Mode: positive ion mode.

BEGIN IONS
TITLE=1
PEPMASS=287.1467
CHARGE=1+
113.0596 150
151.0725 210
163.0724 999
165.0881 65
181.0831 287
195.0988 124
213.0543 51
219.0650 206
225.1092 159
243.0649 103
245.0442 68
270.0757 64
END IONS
Unassigned. RT 198 s.

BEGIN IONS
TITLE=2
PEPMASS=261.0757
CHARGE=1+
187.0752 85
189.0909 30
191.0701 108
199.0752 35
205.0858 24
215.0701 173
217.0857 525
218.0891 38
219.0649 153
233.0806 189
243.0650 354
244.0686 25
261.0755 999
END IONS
Composition C14H13O5+; not identified further. RT 212 s.
Peak formulas, by exact mass: 261.0755 = C14H13O5+ (precursor); 243.0650 = C14H11O4+; 233.0806 = C13H13O4+; 219.0649 = C12H11O4+; 217.0857 = C13H13O3+; 215.0701 = C13H11O3+; 205.0858 = C12H13O3+; 199.0752 = C13H11O2+; 191.0701 = C11H11O3+; 189.0909 = C12H13O2+; 187.0752 = C12H11O2+

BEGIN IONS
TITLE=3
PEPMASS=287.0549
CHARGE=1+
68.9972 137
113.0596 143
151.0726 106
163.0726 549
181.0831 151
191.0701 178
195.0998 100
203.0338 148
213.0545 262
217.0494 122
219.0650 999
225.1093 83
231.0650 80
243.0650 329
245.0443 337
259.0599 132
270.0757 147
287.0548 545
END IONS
Composition C15H11O6+; not identified further. RT 194 s.
Peak formulas, by exact mass: 287.0548 = C15H11O6+ (precursor); 259.0599 = C14H11O5+; 245.0443 = C13H9O5+; 243.0650 = C14H11O4+; 231.0650 = C13H11O4+; 217.0494 = C12H9O4+; 213.0545 = C13H9O3+; 203.0338 = C11H7O4+; 68.9972 = C3HO2+

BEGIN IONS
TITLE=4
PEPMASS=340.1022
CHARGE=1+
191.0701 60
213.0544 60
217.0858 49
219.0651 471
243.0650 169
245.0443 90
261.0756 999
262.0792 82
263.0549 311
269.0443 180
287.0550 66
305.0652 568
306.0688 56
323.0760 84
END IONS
Composition C15H18NO8+; not identified further. RT 212 s.
Peak formulas, by exact mass: 323.0760 = C15H15O8+; 305.0652 = C15H13O7+; 287.0550 = C15H11O6+; 269.0443 = C15H9O5+; 263.0549 = C13H11O6+; 261.0756 = C14H13O5+; 245.0443 = C13H9O5+; 243.0650 = C14H11O4+; 219.0651 = C12H11O4+; 217.0858 = C13H13O3+; 213.0544 = C13H9O3+; 191.0701 = C11H11O3+

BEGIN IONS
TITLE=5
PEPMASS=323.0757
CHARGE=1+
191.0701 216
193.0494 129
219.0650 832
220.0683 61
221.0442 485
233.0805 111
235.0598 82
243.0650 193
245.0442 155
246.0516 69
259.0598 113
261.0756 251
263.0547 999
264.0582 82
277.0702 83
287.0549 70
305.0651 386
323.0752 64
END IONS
Likely formula C15H14O8 ([M+H]+, ion C15H15O8+). RT 181 s.
Candidates for C15H14O8 [M+H]+, with the chance of each: COc1cc(O)c(C(=O)O)c(C2=CC(=O)OC2(C)CC(=O)O)c1: 0.16; COc1cc(O)c2c(c1)C1(CC(=O)OC1(C)CC(=O)O)OC2=O: 0.04; COc1cc(O)c2c(c1)C1(CC(=O)O)OC(=O)CC1(C)OC2=O: 0.04; none of these: 0.76
Peak formulas, by exact mass: 323.0752 = C15H15O8+ (precursor); 305.0651 = C15H13O7+; 287.0549 = C15H11O6+; 277.0702 = C14H13O6+; 263.0547 = C13H11O6+; 261.0756 = C14H13O5+; 259.0598 = C14H11O5+; 245.0442 = C13H9O5+; 243.0650 = C14H11O4+; 235.0598 = C12H11O5+; 233.0805 = C13H13O4+; 221.0442 = C11H9O5+; 219.0650 = C12H11O4+; 193.0494 = C10H9O4+; 191.0701 = C11H11O3+

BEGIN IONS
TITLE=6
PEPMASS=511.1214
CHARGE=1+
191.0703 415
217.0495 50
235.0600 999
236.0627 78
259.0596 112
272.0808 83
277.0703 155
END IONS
No confident match or formula. RT 191 s.

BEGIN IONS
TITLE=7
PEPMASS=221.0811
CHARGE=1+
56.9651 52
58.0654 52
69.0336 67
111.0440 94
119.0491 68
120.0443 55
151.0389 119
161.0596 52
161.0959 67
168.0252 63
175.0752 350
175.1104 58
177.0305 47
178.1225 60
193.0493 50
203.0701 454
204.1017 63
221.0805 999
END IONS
Composition C12H13O4+; not identified further. RT 199 s.
Peak formulas, by exact mass: 221.0805 = C12H13O4+ (precursor); 203.0701 = C12H11O3+; 193.0493 = C10H9O4+; 175.0752 = C11H11O2+; 161.0596 = C10H9O2+; 151.0389 = C8H7O3+; 119.0491 = C8H7O+; 111.0440 = C6H7O2+; 69.0336 = C4H5O+

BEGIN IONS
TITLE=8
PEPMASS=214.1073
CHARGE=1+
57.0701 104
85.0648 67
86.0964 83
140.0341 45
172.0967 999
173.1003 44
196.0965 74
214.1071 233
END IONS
Composition C10H16NO4+; not identified further. RT 205 s.
Peak formulas, by exact mass: 214.1071 = C10H16NO4+ (precursor); 196.0965 = C10H14NO3+; 172.0967 = C8H14NO3+; 140.0341 = C6H6NO3+; 86.0964 = C5H12N+; 85.0648 = C5H9O+; 57.0701 = C4H9+

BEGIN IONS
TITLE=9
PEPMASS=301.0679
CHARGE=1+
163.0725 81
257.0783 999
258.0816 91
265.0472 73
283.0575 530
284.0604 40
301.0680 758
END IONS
Likely formula C14H14O6 ([M+Na]+, ion C14H14NaO6+). RT 209 s.
Candidates for C14H14O6 [M+Na]+, with the chance of each: Alternarienonic acid, COc1cc(O)c(C(=O)O)c(C2=C(C)CC(O)C2=O)c1: 0.12; COc1cc(O)c2c(c1)C(C(=O)O)=C(C)CC(O)C2=O: 0.03; none of these: 0.85
Peak formulas, by exact mass: 301.0680 = C14H14NaO6+ (precursor); 283.0575 = C14H12NaO5+; 257.0783 = C13H14NaO4+

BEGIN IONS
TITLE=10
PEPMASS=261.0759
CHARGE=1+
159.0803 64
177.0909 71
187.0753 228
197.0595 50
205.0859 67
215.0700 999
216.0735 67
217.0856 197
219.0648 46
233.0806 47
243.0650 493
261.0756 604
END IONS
Composition C14H13O5+; not identified further. RT 188 s.
Peak formulas, by exact mass: 261.0756 = C14H13O5+ (precursor); 243.0650 = C14H11O4+; 233.0806 = C13H13O4+; 219.0648 = C12H11O4+; 217.0856 = C13H13O3+; 215.0700 = C13H11O3+; 205.0859 = C12H13O3+; 197.0595 = C13H9O2+; 187.0753 = C12H11O2+; 177.0909 = C11H13O2+; 159.0803 = C11H11O+

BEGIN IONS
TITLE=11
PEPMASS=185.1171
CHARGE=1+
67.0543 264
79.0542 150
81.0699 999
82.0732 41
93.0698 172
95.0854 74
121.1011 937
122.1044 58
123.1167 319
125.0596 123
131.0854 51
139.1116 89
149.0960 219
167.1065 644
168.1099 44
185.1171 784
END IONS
Likely formula C10H16O3 ([M+H]+, ion C10H17O3+). RT 202 s.
Peak formulas, by exact mass: 185.1171 = C10H17O3+ (precursor); 167.1065 = C10H15O2+; 149.0960 = C10H13O+; 139.1116 = C9H15O+; 131.0854 = C10H11+; 125.0596 = C7H9O2+; 123.1167 = C9H15+; 121.1011 = C9H13+; 95.0854 = C7H11+; 93.0698 = C7H9+; 81.0699 = C6H9+; 79.0542 = C6H7+; 67.0543 = C5H7+

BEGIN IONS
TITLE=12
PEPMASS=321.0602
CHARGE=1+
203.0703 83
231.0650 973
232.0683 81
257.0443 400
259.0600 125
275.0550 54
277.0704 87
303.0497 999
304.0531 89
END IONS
Likely formula C15H12O8 ([M+H]+, ion C15H13O8+). Class: Benzene and substituted derivatives. RT 209 s.
Candidates for C15H12O8 [M+H]+, with the chance of each: alternarian acid, COc1cc(O)c(C(=O)O)c(-c2c(C)cc(C(=O)O)oc2=O)c1: 0.30; Alternatain B, COc1cc(O)c(C(=O)O)c(-c2cc(=O)oc(C(=O)O)c2C)c1: 0.07; COc1cc(O)c(C(=O)O)c(-c2c(C)cc(=O)oc2C(=O)O)c1: 0.04; COc1cc(O)cc(-c2c(C)cc(C(=O)O)oc2=O)c1C(=O)O: 0.04; COc1cc(O)c2c(=O)oc(C(=O)O)c(C(C)=CC(=O)O)c2c1: 0.03; none of these: 0.52
Peak formulas, by exact mass: 303.0497 = C15H11O7+; 277.0704 = C14H13O6+; 275.0550 = C14H11O6+; 259.0600 = C14H11O5+; 257.0443 = C14H9O5+; 231.0650 = C13H11O4+; 203.0703 = C12H11O3+

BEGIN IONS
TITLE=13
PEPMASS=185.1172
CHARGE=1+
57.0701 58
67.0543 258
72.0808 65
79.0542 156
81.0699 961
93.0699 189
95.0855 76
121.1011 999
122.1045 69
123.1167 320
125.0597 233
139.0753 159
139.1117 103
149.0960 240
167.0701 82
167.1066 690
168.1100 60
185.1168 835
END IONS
Likely formula C10H16O3 ([M+H]+, ion C10H17O3+). RT 212 s.
Peak formulas, by exact mass: 185.1168 = C10H17O3+ (precursor); 167.1066 = C10H15O2+; 149.0960 = C10H13O+; 139.1117 = C9H15O+; 139.0753 = C8H11O2+; 125.0597 = C7H9O2+; 123.1167 = C9H15+; 121.1011 = C9H13+; 95.0855 = C7H11+; 93.0699 = C7H9+; 81.0699 = C6H9+; 79.0542 = C6H7+; 67.0543 = C5H7+; 57.0701 = C4H9+

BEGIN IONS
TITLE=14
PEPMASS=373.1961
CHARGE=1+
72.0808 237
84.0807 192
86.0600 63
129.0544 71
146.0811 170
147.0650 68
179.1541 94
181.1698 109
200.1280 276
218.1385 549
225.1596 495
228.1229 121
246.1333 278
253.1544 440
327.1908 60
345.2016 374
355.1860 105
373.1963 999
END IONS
Likely formula C17H28N2O7 ([M+H]+, ion C17H29N2O7+). RT 185 s.
Peak formulas, by exact mass: 373.1963 = C17H29N2O7+ (precursor); 355.1860 = C17H27N2O6+; 345.2016 = C16H29N2O6+; 327.1908 = C16H27N2O5+; 253.1544 = C13H21N2O3+; 246.1333 = C11H20NO5+; 228.1229 = C11H18NO4+; 225.1596 = C12H21N2O2+; 218.1385 = C10H20NO4+; 200.1280 = C10H18NO3+; 181.1698 = C11H21N2+; 179.1541 = C11H19N2+; 147.0650 = C6H11O4+; 146.0811 = C6H12NO3+; 129.0544 = C6H9O3+; 86.0600 = C4H8NO+; 84.0807 = C5H10N+; 72.0808 = C4H10N+

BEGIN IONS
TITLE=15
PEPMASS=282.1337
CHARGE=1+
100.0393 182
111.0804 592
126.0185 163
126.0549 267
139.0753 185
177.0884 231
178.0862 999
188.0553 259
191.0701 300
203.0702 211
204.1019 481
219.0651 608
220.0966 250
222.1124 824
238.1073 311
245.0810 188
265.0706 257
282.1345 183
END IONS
Likely formula C14H19NO5 ([M+H]+, ion C14H20NO5+). RT 203 s.
Peak formulas, by exact mass: 282.1345 = C14H20NO5+ (precursor); 238.1073 = C12H16NO4+; 222.1124 = C12H16NO3+; 220.0966 = C12H14NO3+; 219.0651 = C12H11O4+; 204.1019 = C12H14NO2+; 203.0702 = C12H11O3+; 191.0701 = C11H11O3+; 188.0553 = C7H10NO5+; 178.0862 = C10H12NO2+; 139.0753 = C8H11O2+; 126.0549 = C6H8NO2+; 126.0185 = C5H4NO3+; 111.0804 = C7H11O+; 100.0393 = C4H6NO2+

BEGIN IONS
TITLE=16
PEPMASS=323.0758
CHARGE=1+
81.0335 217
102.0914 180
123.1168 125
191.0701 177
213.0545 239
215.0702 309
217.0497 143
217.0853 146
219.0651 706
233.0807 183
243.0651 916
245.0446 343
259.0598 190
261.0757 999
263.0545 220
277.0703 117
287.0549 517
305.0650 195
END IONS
Likely formula C15H14O8 ([M+H]+, ion C15H15O8+). RT 194 s.
Candidates for C15H14O8 [M+H]+, with the chance of each: COc1cc(O)c(C(=O)O)c(C2=CC(=O)OC2(C)CC(=O)O)c1: 0.20; COc1cc(O)c2c(c1)C1(CC(=O)O)OC(=O)CC1(C)OC2=O: 0.06; Altenuic acid IV, COc1cc(O)c(C(=O)O)c(C(=CC(=O)O)C(C)=CC(=O)O)c1: 0.06; COc1cc(O)c2c(c1)C(=CC(=O)O)C(C)(CC(=O)O)OC2=O: 0.04; none of these: 0.64
Peak formulas, by exact mass: 305.0650 = C15H13O7+; 287.0549 = C15H11O6+; 277.0703 = C14H13O6+; 263.0545 = C13H11O6+; 261.0757 = C14H13O5+; 259.0598 = C14H11O5+; 245.0446 = C13H9O5+; 243.0651 = C14H11O4+; 233.0807 = C13H13O4+; 219.0651 = C12H11O4+; 217.0853 = C13H13O3+; 217.0497 = C12H9O4+; 215.0702 = C13H11O3+; 213.0545 = C13H9O3+; 191.0701 = C11H11O3+; 81.0335 = C5H5O+

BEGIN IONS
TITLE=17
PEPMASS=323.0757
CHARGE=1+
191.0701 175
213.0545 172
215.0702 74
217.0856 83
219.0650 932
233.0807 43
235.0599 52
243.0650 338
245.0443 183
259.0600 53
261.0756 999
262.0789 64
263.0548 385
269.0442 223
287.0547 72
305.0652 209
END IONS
Composition C15H15O8+; not identified further. RT 212 s.
Peak formulas, by exact mass: 305.0652 = C15H13O7+; 287.0547 = C15H11O6+; 269.0442 = C15H9O5+; 263.0548 = C13H11O6+; 261.0756 = C14H13O5+; 259.0600 = C14H11O5+; 245.0443 = C13H9O5+; 243.0650 = C14H11O4+; 235.0599 = C12H11O5+; 233.0807 = C13H13O4+; 219.0650 = C12H11O4+; 217.0856 = C13H13O3+; 215.0702 = C13H11O3+; 213.0545 = C13H9O3+; 191.0701 = C11H11O3+

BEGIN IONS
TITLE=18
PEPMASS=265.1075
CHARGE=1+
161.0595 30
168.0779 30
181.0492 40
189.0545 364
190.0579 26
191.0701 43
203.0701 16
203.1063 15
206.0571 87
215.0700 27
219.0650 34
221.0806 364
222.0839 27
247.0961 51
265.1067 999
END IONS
Likely formula C14H16O5 ([M+H]+, ion C14H17O5+). RT 203 s.
Peak formulas, by exact mass: 265.1067 = C14H17O5+ (precursor); 247.0961 = C14H15O4+; 221.0806 = C12H13O4+; 219.0650 = C12H11O4+; 215.0700 = C13H11O3+; 206.0571 = C11H10O4+•; 203.1063 = C13H15O2+; 203.0701 = C12H11O3+; 191.0701 = C11H11O3+; 189.0545 = C11H9O3+; 181.0492 = C9H9O4+; 161.0595 = C10H9O2+

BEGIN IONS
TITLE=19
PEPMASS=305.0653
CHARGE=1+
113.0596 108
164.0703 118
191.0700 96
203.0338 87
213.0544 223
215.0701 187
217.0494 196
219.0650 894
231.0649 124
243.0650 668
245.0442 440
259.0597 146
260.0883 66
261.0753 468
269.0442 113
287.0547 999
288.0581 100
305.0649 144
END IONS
Composition C15H13O7+; not identified further. RT 192 s.
Peak formulas, by exact mass: 305.0649 = C15H13O7+ (precursor); 287.0547 = C15H11O6+; 269.0442 = C15H9O5+; 261.0753 = C14H13O5+; 259.0597 = C14H11O5+; 245.0442 = C13H9O5+; 243.0650 = C14H11O4+; 231.0649 = C13H11O4+; 219.0650 = C12H11O4+; 217.0494 = C12H9O4+; 215.0701 = C13H11O3+; 213.0544 = C13H9O3+; 203.0338 = C11H7O4+; 191.0700 = C11H11O3+

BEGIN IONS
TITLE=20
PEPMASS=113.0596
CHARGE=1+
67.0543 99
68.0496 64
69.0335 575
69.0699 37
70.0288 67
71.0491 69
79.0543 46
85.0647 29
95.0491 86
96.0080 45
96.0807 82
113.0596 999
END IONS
Composition C6H9O2+; not identified further. RT 183 s.
Candidates for C6H10O3 [M+H-H2O]+, with the chance of each: (Hydroxyethyl)methacrylate, C=C(C)C(=O)OCCO: 0.14; none of these: 0.86
Peak formulas, by exact mass: 113.0596 = C6H9O2+ (precursor); 95.0491 = C6H7O+; 85.0647 = C5H9O+; 71.0491 = C4H7O+; 69.0699 = C5H9+; 69.0335 = C4H5O+; 67.0543 = C5H7+

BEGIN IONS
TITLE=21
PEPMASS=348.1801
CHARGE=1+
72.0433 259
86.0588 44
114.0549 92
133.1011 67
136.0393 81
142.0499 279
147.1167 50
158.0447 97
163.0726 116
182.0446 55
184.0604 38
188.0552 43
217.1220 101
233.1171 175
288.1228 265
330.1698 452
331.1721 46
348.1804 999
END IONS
Likely formula C19H25NO5 ([M+H]+, ion C19H26NO5+). RT 206 s.
Peak formulas, by exact mass: 348.1804 = C19H26NO5+ (precursor); 330.1698 = C19H24NO4+; 288.1228 = C16H18NO4+; 233.1171 = C14H17O3+; 217.1220 = C14H17O2+; 188.0552 = C7H10NO5+; 184.0604 = C8H10NO4+; 182.0446 = C8H8NO4+; 158.0447 = C6H8NO4+; 147.1167 = C11H15+; 142.0499 = C6H8NO3+; 136.0393 = C7H6NO2+; 133.1011 = C10H13+; 114.0549 = C5H8NO2+

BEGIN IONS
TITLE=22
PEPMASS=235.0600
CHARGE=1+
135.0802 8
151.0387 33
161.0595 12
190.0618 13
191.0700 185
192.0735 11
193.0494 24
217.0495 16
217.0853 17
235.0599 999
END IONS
Likely formula C12H10O5 ([M+H]+, ion C12H11O5+). RT 197 s.
Candidates for C12H10O5 [M+H]+, with the chance of each: COc1ccc2c(CC(=O)O)cc(=O)oc2c1: 0.24; Cc1cc(O)cc2oc(CC(=O)O)cc(=O)c12 (in silico): 0.04; 2-(7-hydroxy-8-methyl-2-oxochromen-4-yl)acetic acid, Cc1c(O)ccc2c(CC(=O)O)cc(=O)oc12: 0.03; none of these: 0.69
Peak formulas, by exact mass: 235.0599 = C12H11O5+ (precursor); 217.0495 = C12H9O4+; 193.0494 = C10H9O4+; 191.0700 = C11H11O3+; 161.0595 = C10H9O2+; 151.0387 = C8H7O3+; 135.0802 = C9H11O+

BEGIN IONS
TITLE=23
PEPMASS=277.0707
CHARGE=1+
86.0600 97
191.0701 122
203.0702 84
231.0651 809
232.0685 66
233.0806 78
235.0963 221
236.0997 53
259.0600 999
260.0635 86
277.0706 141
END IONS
Likely formula C14H12O6 ([M+H]+, ion C14H13O6+). RT 204 s.
Peak formulas, by exact mass: 277.0706 = C14H13O6+ (precursor); 259.0600 = C14H11O5+; 233.0806 = C13H13O4+; 231.0651 = C13H11O4+; 203.0702 = C12H11O3+; 191.0701 = C11H11O3+

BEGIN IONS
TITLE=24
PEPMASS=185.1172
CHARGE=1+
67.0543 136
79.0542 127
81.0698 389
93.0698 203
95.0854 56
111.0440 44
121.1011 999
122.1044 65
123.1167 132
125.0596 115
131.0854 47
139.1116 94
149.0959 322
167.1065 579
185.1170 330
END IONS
Likely formula C10H16O3 ([M+H]+, ion C10H17O3+). RT 192 s.
Peak formulas, by exact mass: 185.1170 = C10H17O3+ (precursor); 167.1065 = C10H15O2+; 149.0959 = C10H13O+; 139.1116 = C9H15O+; 131.0854 = C10H11+; 125.0596 = C7H9O2+; 123.1167 = C9H15+; 121.1011 = C9H13+; 111.0440 = C6H7O2+; 95.0854 = C7H11+; 93.0698 = C7H9+; 81.0698 = C6H9+; 79.0542 = C6H7+; 67.0543 = C5H7+

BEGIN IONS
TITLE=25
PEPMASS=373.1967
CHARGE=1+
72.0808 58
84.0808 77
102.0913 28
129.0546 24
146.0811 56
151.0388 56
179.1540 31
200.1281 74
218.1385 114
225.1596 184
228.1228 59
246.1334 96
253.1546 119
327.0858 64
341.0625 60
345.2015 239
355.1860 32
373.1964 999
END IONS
Likely formula C17H28N2O7 ([M+H]+, ion C17H29N2O7+). RT 206 s.
Peak formulas, by exact mass: 373.1964 = C17H29N2O7+ (precursor); 355.1860 = C17H27N2O6+; 345.2015 = C16H29N2O6+; 253.1546 = C13H21N2O3+; 246.1334 = C11H20NO5+; 228.1228 = C11H18NO4+; 225.1596 = C12H21N2O2+; 218.1385 = C10H20NO4+; 200.1281 = C10H18NO3+; 179.1540 = C11H19N2+; 151.0388 = C8H7O3+; 146.0811 = C6H12NO3+; 129.0546 = C6H9O3+; 102.0913 = C5H12NO+; 84.0808 = C5H10N+; 72.0808 = C4H10N+

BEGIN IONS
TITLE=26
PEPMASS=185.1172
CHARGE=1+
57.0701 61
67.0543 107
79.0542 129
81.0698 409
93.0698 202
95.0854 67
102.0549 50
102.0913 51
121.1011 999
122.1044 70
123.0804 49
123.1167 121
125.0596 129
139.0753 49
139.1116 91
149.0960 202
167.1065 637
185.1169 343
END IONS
Likely formula C10H16O3 ([M+H]+, ion C10H17O3+). RT 181 s.
Peak formulas, by exact mass: 185.1169 = C10H17O3+ (precursor); 167.1065 = C10H15O2+; 149.0960 = C10H13O+; 139.1116 = C9H15O+; 139.0753 = C8H11O2+; 125.0596 = C7H9O2+; 123.1167 = C9H15+; 123.0804 = C8H11O+; 121.1011 = C9H13+; 95.0854 = C7H11+; 93.0698 = C7H9+; 81.0698 = C6H9+; 79.0542 = C6H7+; 67.0543 = C5H7+; 57.0701 = C4H9+

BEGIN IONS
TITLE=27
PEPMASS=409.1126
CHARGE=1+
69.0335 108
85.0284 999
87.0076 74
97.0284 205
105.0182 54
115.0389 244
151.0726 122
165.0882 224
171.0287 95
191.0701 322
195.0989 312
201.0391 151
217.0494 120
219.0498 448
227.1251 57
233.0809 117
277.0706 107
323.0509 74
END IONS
Likely formula C19H20O10 ([M+H]+, ion C19H21O10+). RT 184 s.
Peak formulas, by exact mass: 277.0706 = C14H13O6+; 233.0809 = C13H13O4+; 219.0498 = C8H11O7+; 217.0494 = C12H9O4+; 201.0391 = C8H9O6+; 191.0701 = C11H11O3+; 171.0287 = C7H7O5+; 115.0389 = C5H7O3+; 105.0182 = C3H5O4+; 97.0284 = C5H5O2+; 87.0076 = C3H3O3+; 85.0284 = C4H5O2+; 69.0335 = C4H5O+

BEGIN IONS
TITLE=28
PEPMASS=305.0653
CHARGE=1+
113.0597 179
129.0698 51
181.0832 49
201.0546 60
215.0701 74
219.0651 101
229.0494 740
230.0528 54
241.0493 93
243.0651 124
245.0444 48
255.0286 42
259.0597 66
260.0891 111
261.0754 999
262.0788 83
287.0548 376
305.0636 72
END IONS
Likely formula C15H12O7 ([M+H]+, ion C15H13O7+). RT 203 s.
Peak formulas, by exact mass: 305.0636 = C15H13O7+ (precursor); 287.0548 = C15H11O6+; 261.0754 = C14H13O5+; 259.0597 = C14H11O5+; 245.0444 = C13H9O5+; 243.0651 = C14H11O4+; 241.0493 = C14H9O4+; 229.0494 = C13H9O4+; 219.0651 = C12H11O4+; 215.0701 = C13H11O3+; 201.0546 = C12H9O3+; 129.0698 = C10H9+

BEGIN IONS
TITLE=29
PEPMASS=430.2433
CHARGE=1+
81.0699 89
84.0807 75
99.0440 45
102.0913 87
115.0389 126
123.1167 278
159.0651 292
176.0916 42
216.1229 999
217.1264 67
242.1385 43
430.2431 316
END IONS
Composition C21H36NO8+; not identified further. Class: Carboxylic acids and derivatives. RT 199 s.
Peak formulas, by exact mass: 430.2431 = C21H36NO8+ (precursor); 242.1385 = C12H20NO4+; 216.1229 = C10H18NO4+; 176.0916 = C7H14NO4+; 159.0651 = C7H11O4+; 123.1167 = C9H15+; 115.0389 = C5H7O3+; 102.0913 = C5H12NO+; 99.0440 = C5H7O2+; 84.0807 = C5H10N+; 81.0699 = C6H9+

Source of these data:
Sample origin: Alternaria
Mass spectrometer: Q Exactive
Material: fungal culture extract
Extract: ethyl acetate
Method: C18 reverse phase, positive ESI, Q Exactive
Time: 3 weeks
Project: Chemical and Genetic Fungal Diversity
